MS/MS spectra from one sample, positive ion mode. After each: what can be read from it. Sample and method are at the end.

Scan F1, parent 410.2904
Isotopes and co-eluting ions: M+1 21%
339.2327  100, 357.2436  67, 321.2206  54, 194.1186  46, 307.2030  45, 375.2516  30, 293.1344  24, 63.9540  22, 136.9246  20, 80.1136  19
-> Ion formula C23H40NO5+; adduct and structure open. Elutes at 13.4 min. Energy setting: 30.
Assigned peaks: 357.2436 = C23H33O3+ (2 H2O + NH3 lost); 339.2327 = C23H31O2+ (H9NO3 lost); 321.2206 = C23H29O+ (H11NO4 lost); 194.1186 = C11H16NO2+

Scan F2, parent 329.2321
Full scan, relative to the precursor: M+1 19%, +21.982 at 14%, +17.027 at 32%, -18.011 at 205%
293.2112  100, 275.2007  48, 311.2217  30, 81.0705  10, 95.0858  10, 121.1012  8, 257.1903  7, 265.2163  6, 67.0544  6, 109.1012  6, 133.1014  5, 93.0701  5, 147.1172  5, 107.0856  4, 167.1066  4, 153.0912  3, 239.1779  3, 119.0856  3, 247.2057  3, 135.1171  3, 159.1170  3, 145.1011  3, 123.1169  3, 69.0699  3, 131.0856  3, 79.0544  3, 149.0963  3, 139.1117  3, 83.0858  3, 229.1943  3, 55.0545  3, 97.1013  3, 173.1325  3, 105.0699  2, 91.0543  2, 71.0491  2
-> Ion formula C18H33O5+; adduct and structure open. Elutes at 13.4 min. Energy setting: 30.
Assigned peaks: 311.2217 = C18H31O4+ (H2O lost); 293.2112 = C18H29O3+ (2 H2O lost); 275.2007 = C18H27O2+ (3 H2O lost); 265.2163 = C17H29O2+ (CH2O2 + H2O lost); 257.1903 = C18H25O+ (H8O4 lost); 167.1066 = C10H15O2+; 147.1172 = C11H15+; 133.1014 = C10H13+; 121.1012 = C9H13+; 109.1012 = C8H13+; 107.0856 = C8H11+; 95.0858 = C7H11+; 93.0701 = C7H9+; 81.0705 = C6H9+; 67.0544 = C5H7+

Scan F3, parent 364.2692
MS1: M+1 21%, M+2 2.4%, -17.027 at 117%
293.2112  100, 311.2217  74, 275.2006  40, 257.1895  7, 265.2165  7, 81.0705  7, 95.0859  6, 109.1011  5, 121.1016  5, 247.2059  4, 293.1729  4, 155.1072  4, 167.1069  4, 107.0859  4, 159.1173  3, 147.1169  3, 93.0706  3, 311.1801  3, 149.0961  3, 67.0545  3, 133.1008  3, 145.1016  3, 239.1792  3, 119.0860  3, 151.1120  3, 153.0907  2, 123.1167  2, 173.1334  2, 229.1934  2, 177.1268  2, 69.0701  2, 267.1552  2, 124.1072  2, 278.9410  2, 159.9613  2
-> C18H38NO6+; most likely C18H34O6 as [M+NH4]+. No structure assigned. Elutes at 13.4 min. Energy setting: 30.
Structure candidates for C18H34O6 [M+NH4]+, most likely first: Phloionic acid, O=C(O)CCCCCCCC(O)C(O)CCCCCCCC(=O)O: 0.30; something else: 0.70
Assigned peaks: 311.2217 = C18H31O4+ (2 H2O + NH3 lost); 293.2112 = C18H29O3+ (H9NO3 lost); 275.2006 = C18H27O2+ (H11NO4 lost); 265.2165 = C17H29O2+ (CH9NO4 lost); 247.2059 = C17H27O+; 121.1016 = C9H13+; 109.1011 = C8H13+; 95.0859 = C7H11+; 81.0705 = C6H9+

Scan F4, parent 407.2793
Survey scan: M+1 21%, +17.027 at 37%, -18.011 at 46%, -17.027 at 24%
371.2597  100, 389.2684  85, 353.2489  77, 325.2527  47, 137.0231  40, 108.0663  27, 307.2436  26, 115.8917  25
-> No confident match or formula. Elutes at 13.5 min. Energy setting: 30.

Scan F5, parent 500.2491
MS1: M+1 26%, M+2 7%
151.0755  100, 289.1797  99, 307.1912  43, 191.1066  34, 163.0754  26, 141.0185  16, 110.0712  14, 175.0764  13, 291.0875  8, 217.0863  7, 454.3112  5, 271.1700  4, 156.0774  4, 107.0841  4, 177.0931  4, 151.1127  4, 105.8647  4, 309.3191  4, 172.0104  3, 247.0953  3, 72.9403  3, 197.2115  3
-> C24H38NO10+; most likely C24H34O10 as [M+NH4]+. No structure assigned. Elutes at 13.5 min. Energy setting: 30.
Assigned peaks: 307.1912 = C18H27O4+; 289.1797 = C18H25O3+; 271.1700 = C18H23O2+; 217.0863 = C13H13O3+; 191.1066 = C12H15O2+; 175.0764 = C11H11O2+; 163.0754 = C10H11O2+; 151.0755 = C9H11O2+; 141.0185 = C6H5O4+

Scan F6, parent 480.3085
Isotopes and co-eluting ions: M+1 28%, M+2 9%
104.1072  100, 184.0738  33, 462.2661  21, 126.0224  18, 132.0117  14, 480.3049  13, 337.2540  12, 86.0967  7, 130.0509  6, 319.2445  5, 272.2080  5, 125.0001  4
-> [M+H]+ of LPC 15:1, C23H46NO7P (rule-based lipid annotation). Elutes at 13.5 min. Energy setting: 30.
Assigned peaks: 480.3049 = C23H47NO7P+ precursor; 184.0738 = C5H15NO4P+; 130.0509 = C5H8NO3+; 104.1072 = C5H14NO+; 86.0967 = C5H12N+

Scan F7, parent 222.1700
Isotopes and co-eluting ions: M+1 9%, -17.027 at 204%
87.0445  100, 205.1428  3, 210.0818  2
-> Ion formula C10H24NO4+; adduct and structure open. Elutes at 13.6 min. Energy setting: 30.
Assigned peaks: 87.0445 = C4H7O2+

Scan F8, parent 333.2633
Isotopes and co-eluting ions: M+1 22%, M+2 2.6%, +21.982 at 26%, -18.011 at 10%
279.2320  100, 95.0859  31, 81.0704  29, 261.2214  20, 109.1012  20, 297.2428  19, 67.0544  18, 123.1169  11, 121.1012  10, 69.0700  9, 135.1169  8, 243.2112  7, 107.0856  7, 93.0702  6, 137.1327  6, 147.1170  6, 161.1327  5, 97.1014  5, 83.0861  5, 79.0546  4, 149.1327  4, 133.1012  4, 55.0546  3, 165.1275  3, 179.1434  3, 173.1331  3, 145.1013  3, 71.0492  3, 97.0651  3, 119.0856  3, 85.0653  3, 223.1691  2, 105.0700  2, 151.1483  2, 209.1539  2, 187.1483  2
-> Level 3: related to the [M+H]+ ion of 13,14-dihydro Prostaglandin F1-alpha, CCCCCC(O)CCC1C(O)CC(O)C1CCCCCCC(=O)O, with -C2H2 (-26.0157 Da). (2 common, 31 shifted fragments) Formula C18H36O5, [M+H]+. Probably C2H2 fewer; the site is not known. The scaffold is a hypothesis. Elutes at 13.6 min. Energy setting: 30.
Assigned peaks: 297.2428 = C18H33O3+ (2 H2O lost); 279.2320 = C18H31O2+ (3 H2O lost); 261.2214 = C18H29O+ (H8O4 lost); 243.2112 = C18H27+ (H10O5 lost); 173.1331 = C13H17+; 161.1327 = C12H17+; 151.1483 = C11H19+; 149.1327 = C11H17+; 147.1170 = C11H15+; 145.1013 = C11H13+; 137.1327 = C10H17+; 135.1169 = C10H15+; 133.1012 = C10H13+; 123.1169 = C9H15+; 121.1012 = C9H13+; 119.0856 = C9H11+; 109.1012 = C8H13+; 107.0856 = C8H11+; 105.0700 = C8H9+; 97.1014 = C7H13+; 95.0859 = C7H11+; 93.0702 = C7H9+; 83.0861 = C6H11+; 81.0704 = C6H9+; 79.0546 = C6H7+; 69.0700 = C5H9+; 67.0544 = C5H7+; 55.0546 = C4H7+

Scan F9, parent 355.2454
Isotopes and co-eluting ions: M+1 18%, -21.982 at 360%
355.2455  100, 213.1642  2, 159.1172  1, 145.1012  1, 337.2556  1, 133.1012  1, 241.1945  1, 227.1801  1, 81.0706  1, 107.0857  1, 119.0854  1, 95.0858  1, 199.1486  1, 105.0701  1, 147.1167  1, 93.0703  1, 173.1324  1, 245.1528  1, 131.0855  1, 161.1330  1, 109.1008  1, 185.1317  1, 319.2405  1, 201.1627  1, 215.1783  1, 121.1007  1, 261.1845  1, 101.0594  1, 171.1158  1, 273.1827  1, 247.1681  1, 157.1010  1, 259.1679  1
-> C18H36NaO5+; most likely C18H36O5 as [M+Na]+. No structure assigned. Another ion of the same compound would help confirm this. Elutes at 13.6 min. Energy setting: 30.
Assigned peaks: 355.2455 = C18H36NaO5+ precursor; 227.1801 = C17H23+; 213.1642 = C16H21+; 199.1486 = C15H19+; 185.1317 = C14H17+; 173.1324 = C13H17+; 161.1330 = C12H17+; 159.1172 = C12H15+; 157.1010 = C12H13+; 147.1167 = C11H15+; 145.1012 = C11H13+; 133.1012 = C10H13+; 131.0855 = C10H11+; 121.1007 = C9H13+; 119.0854 = C9H11+; 109.1008 = C8H13+; 107.0857 = C8H11+; 105.0701 = C8H9+; 101.0594 = C5H9O2+; 95.0858 = C7H11+; 93.0703 = C7H9+; 81.0706 = C6H9+

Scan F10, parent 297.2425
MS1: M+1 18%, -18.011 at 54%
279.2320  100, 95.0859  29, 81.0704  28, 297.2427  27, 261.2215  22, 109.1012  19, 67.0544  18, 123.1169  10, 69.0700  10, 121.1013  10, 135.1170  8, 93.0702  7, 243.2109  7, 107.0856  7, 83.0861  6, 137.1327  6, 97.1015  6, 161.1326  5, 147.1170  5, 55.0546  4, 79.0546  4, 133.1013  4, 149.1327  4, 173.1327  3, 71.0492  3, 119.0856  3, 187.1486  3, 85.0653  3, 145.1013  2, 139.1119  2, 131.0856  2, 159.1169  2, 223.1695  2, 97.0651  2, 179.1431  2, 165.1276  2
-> Ion formula C18H33O3+; adduct and structure open. Elutes at 13.6 min. Energy setting: 30.
Assigned peaks: 297.2427 = C18H33O3+ precursor; 279.2320 = C18H31O2+ (H2O lost); 261.2215 = C18H29O+ (2 H2O lost); 243.2109 = C18H27+ (3 H2O lost); 161.1326 = C12H17+; 147.1170 = C11H15+; 137.1327 = C10H17+; 135.1170 = C10H15+; 123.1169 = C9H15+; 121.1013 = C9H13+; 109.1012 = C8H13+; 107.0856 = C8H11+; 97.1015 = C7H13+; 95.0859 = C7H11+; 93.0702 = C7H9+; 83.0861 = C6H11+; 81.0704 = C6H9+; 69.0700 = C5H9+; 67.0544 = C5H7+; 55.0546 = C4H7+

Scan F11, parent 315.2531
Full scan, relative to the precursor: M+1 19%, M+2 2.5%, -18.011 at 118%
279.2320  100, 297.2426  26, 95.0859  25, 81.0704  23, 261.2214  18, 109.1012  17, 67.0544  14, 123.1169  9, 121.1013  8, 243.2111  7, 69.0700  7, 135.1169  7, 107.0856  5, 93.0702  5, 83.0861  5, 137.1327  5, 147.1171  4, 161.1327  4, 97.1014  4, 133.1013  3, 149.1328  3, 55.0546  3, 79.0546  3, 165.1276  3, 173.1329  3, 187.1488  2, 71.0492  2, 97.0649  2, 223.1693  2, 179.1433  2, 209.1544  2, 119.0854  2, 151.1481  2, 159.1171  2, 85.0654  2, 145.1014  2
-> Ion formula C18H35O4+; adduct and structure open. Elutes at 13.6 min. Energy setting: 30.
Assigned peaks: 297.2426 = C18H33O3+ (H2O lost); 279.2320 = C18H31O2+ (2 H2O lost); 261.2214 = C18H29O+ (3 H2O lost); 243.2111 = C18H27+ (H8O4 lost); 161.1327 = C12H17+; 147.1171 = C11H15+; 137.1327 = C10H17+; 135.1169 = C10H15+; 123.1169 = C9H15+; 121.1013 = C9H13+; 109.1012 = C8H13+; 107.0856 = C8H11+; 97.1014 = C7H13+; 95.0859 = C7H11+; 93.0702 = C7H9+; 83.0861 = C6H11+; 81.0704 = C6H9+; 69.0700 = C5H9+; 67.0544 = C5H7+

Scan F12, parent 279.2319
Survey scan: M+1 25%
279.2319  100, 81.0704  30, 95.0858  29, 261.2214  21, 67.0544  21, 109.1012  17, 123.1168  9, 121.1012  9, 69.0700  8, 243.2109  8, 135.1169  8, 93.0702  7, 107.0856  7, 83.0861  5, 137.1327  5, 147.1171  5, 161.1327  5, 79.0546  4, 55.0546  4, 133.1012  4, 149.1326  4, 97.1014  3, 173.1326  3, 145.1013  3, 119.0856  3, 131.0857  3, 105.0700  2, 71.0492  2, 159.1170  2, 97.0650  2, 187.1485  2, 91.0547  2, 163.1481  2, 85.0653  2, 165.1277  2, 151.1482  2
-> Ion formula C18H31O2+; adduct and structure open. Elutes at 13.6 min. Energy setting: 30.
Assigned peaks: 279.2319 = C18H31O2+ precursor; 261.2214 = C18H29O+ (H2O lost); 243.2109 = C18H27+ (2 H2O lost); 165.1277 = C11H17O+; 163.1481 = C12H19+; 161.1327 = C12H17+; 151.1482 = C11H19+; 149.1326 = C11H17+; 147.1171 = C11H15+; 145.1013 = C11H13+; 137.1327 = C10H17+; 135.1169 = C10H15+; 133.1012 = C10H13+; 131.0857 = C10H11+; 123.1168 = C9H15+; 121.1012 = C9H13+; 119.0856 = C9H11+; 109.1012 = C8H13+; 107.0856 = C8H11+; 105.0700 = C8H9+; 97.1014 = C7H13+; 97.0650 = C6H9O+; 95.0858 = C7H11+; 93.0702 = C7H9+; 91.0547 = C7H7+; 85.0653 = C5H9O+; 83.0861 = C6H11+; 81.0704 = C6H9+; 79.0546 = C6H7+; 71.0492 = C4H7O+; 69.0700 = C5H9+; 67.0544 = C5H7+; 55.0546 = C4H7+

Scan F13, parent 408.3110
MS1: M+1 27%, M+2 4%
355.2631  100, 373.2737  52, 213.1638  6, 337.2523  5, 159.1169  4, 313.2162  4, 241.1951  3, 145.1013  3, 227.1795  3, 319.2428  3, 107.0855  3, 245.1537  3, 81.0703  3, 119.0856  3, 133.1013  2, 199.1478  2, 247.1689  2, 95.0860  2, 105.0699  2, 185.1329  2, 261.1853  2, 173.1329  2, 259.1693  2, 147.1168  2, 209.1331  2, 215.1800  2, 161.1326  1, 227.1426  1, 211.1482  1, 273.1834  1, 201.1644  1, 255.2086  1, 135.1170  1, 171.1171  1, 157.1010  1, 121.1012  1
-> Ion formula C24H42NO4+; adduct and structure open. Elutes at 13.6 min. Energy setting: 30.
Assigned peaks: 373.2737 = C24H37O3+ (H2O + NH3 lost); 355.2631 = C24H35O2+ (2 H2O + NH3 lost); 337.2523 = C24H33O+ (H9NO3 lost); 213.1638 = C16H21+; 159.1169 = C12H15+

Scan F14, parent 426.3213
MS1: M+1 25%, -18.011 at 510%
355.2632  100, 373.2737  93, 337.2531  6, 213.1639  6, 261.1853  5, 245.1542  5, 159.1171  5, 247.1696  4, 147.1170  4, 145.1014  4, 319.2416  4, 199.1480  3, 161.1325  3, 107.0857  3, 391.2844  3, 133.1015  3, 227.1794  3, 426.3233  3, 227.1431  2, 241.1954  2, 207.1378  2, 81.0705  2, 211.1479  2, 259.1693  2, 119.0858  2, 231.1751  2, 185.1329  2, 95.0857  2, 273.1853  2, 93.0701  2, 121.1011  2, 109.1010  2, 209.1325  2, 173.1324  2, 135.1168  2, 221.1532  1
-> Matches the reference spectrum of cholic acid. Formula C24H40O5, ion [M+NH4]+, structure CC(CCC(=O)O)C1CCC2C3C(O)CC4CC(O)CCC4(C)C3CC(O)C12C. Elutes at 13.6 min. Energy setting: 30.
Assigned peaks: 426.3233 = C24H44NO5+ precursor; 391.2844 = C24H39O4+ (H2O + NH3 lost); 373.2737 = C24H37O3+ (2 H2O + NH3 lost); 355.2632 = C24H35O2+ (H9NO3 lost); 337.2531 = C24H33O+ (H11NO4 lost); 227.1794 = C17H23+; 227.1431 = C16H19O+; 213.1639 = C16H21+; 211.1479 = C16H19+; 209.1325 = C16H17+; 199.1480 = C15H19+; 173.1324 = C13H17+; 161.1325 = C12H17+; 159.1171 = C12H15+; 147.1170 = C11H15+; 145.1014 = C11H13+; 135.1168 = C10H15+; 107.0857 = C8H11+; 95.0857 = C7H11+; 93.0701 = C7H9+; 81.0705 = C6H9+

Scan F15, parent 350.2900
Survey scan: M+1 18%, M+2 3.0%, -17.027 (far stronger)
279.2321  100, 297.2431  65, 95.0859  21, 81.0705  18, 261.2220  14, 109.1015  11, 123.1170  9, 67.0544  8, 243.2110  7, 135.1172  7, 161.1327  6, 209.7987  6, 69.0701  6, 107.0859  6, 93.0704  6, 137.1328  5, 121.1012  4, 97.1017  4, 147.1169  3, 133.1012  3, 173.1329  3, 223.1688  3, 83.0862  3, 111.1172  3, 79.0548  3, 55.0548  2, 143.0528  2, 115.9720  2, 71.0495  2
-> C18H40NO5+; most likely C18H36O5 as [M+NH4]+. No structure assigned. Elutes at 13.6 min. Energy setting: 30.
Structure candidates for C18H36O5 [M+NH4]+, most likely first: Isophloionolic acid, O=C(O)CCCCCCCC(O)C(O)CCCCCCCCO: 0.19; something else: 0.81
Assigned peaks: 297.2431 = C18H33O3+ (2 H2O + NH3 lost); 279.2321 = C18H31O2+ (H9NO3 lost); 261.2220 = C18H29O+ (H11NO4 lost); 161.1327 = C12H17+; 137.1328 = C10H17+; 135.1172 = C10H15+; 123.1170 = C9H15+; 121.1012 = C9H13+; 109.1015 = C8H13+; 107.0859 = C8H11+; 95.0859 = C7H11+; 93.0704 = C7H9+; 81.0705 = C6H9+; 69.0701 = C5H9+; 67.0544 = C5H7+

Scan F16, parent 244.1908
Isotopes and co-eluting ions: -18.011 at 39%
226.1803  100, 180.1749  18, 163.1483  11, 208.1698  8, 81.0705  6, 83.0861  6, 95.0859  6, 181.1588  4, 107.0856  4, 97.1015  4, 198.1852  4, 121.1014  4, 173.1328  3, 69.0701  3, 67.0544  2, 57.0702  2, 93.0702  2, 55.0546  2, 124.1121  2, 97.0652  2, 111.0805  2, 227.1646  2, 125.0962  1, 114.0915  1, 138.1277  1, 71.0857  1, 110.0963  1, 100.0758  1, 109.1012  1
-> Ion formula C13H26NO3+; adduct and structure open. Class: Fatty Acyls. Elutes at 13.6 min. Energy setting: 30.
Assigned peaks: 226.1803 = C13H24NO2+ (H2O lost); 208.1698 = C13H22NO+ (2 H2O lost); 198.1852 = C12H24NO+ (CH2O2 lost); 181.1588 = C12H21O+ (CH5NO2 lost); 180.1749 = C12H22N+ (CH2O2 + H2O lost); 163.1483 = C12H19+ (CH7NO3 lost); 107.0856 = C8H11+; 97.1015 = C7H13+; 95.0859 = C7H11+; 83.0861 = C6H11+; 81.0705 = C6H9+

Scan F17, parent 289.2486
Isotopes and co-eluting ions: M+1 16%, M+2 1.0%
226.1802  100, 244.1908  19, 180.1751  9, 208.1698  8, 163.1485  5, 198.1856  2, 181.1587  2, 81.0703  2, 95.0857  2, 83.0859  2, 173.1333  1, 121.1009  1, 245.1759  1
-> Tentative composition C15H33N2O3+. Elutes at 13.6 min. Energy setting: 30.
Assigned peaks: 244.1908 = C13H26NO3+ (C2H7N lost); 226.1802 = C13H24NO2+ (C2H9NO lost); 208.1698 = C13H22NO+ (C2H11NO2 lost); 180.1751 = C12H22N+; 163.1485 = C12H19+

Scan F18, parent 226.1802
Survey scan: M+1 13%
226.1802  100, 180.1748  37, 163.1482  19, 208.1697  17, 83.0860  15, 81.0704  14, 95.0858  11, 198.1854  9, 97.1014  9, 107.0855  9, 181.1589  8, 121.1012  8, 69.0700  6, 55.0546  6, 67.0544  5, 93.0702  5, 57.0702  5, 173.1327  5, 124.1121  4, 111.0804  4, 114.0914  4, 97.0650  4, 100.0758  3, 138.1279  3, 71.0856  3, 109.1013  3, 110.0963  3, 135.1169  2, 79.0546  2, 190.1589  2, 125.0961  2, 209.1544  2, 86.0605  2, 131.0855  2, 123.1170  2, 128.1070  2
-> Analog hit: FA 13:1;O2 | [M+H-H2O]+ | delta -0.9840 | +HN -O. (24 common, 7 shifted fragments) Ion formula C13H24NO2+. Likely change: O replaced by NH (such as acid to amide). The formula is firmer than the structure. Co-elutes with F16, which gives this ion as a fragment: possibly formed in the source. Elutes at 13.6 min. Energy setting: 30.
Assigned peaks: 226.1802 = C13H24NO2+ precursor; 181.1589 = C12H21O+ (CH3NO lost); 180.1748 = C12H22N+ (CH2O2 lost); 163.1482 = C12H19+ (CH5NO2 lost); 138.1279 = C9H16N+ (C4H8O2 lost); 135.1169 = C10H15+ (C3H9NO2 lost); 128.1070 = C7H14NO+ (C6H10O lost); 125.0961 = C8H13O+; 124.1121 = C8H14N+; 123.1170 = C9H15+; 121.1012 = C9H13+; 114.0914 = C6H12NO+; 111.0804 = C7H11O+; 110.0963 = C7H12N+; 109.1013 = C8H13+; 107.0855 = C8H11+; 100.0758 = C5H10NO+; 97.1014 = C7H13+; 97.0650 = C6H9O+; 95.0858 = C7H11+; 93.0702 = C7H9+; 83.0860 = C6H11+; 81.0704 = C6H9+; 79.0546 = C6H7+; 71.0856 = C5H11+; 69.0700 = C5H9+; 67.0544 = C5H7+; 57.0702 = C4H9+; 55.0546 = C4H7+

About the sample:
MS platform: Thermo Q Exactive Orbitrap
Study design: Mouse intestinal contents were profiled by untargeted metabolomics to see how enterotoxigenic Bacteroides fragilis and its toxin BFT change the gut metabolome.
Sample: run type: pooled QC; material: Feces; chromatography: Reversed phase; Thermo Hypersil GOLD aQ (100 x 2.1mm,1.9um)
Dataset: An anaerobic pathogen operates oxidative metabolism to colonize the inflamed intestine
